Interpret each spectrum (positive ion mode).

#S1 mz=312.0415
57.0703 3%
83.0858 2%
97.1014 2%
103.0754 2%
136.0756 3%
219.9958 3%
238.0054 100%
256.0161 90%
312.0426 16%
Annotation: No annotation. tR 74 s.

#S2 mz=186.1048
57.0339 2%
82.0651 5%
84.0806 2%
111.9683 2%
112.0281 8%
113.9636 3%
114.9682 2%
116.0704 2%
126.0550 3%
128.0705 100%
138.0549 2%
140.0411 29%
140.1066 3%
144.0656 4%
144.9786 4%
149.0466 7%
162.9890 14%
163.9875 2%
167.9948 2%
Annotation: No confident match or formula. tR 59 s.

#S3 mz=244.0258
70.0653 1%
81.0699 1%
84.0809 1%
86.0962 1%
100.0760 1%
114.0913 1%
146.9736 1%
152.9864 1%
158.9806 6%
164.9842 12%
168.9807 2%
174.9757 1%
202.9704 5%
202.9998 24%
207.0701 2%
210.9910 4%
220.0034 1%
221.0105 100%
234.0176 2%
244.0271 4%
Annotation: Unknown. tR 70 s.

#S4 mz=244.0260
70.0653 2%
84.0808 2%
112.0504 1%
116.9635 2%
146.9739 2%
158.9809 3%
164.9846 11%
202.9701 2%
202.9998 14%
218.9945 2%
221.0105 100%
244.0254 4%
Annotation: No annotation. tR 83 s.

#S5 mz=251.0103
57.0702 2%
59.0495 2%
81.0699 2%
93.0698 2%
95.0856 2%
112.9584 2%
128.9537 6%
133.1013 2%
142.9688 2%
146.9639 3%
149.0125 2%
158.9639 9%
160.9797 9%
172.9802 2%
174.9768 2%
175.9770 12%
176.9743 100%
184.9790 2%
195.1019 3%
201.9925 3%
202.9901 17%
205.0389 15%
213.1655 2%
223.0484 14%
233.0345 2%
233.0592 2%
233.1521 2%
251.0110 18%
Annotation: Unknown. tR 54 s.

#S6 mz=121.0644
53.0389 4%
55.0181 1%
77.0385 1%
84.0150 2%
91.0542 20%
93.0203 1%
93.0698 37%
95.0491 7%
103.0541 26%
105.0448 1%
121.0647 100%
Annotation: The ion is C8H9O+. Confidence 1.00. tR 99 s.
Peaks: 53.0389: C4H5+ (loss of C4H4O); 91.0542: C7H7+ (loss of CH2O); 93.0698: C7H9+ (loss of CO); 95.0491: C6H7O+ (loss of C2H2); 103.0541: C8H7+ (loss of H2O); 121.0647: C8H9O+ (precursor)

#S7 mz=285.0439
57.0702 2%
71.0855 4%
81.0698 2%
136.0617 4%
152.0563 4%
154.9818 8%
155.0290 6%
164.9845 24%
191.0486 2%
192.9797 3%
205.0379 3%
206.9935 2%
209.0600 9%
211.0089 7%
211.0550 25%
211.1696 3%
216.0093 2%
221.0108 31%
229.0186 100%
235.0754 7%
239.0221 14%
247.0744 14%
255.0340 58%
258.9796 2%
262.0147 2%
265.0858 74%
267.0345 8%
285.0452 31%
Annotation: No confident match or formula. tR 83 s.

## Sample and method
Species: Canis lupus
Acquired on: Q Exactive
Preparation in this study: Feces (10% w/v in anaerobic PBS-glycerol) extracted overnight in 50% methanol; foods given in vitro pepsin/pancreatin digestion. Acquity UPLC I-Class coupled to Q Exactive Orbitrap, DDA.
Material: feces
Method: LC-MS/MS, Q Exactive, DDA
Extract: 50% methanol
Study: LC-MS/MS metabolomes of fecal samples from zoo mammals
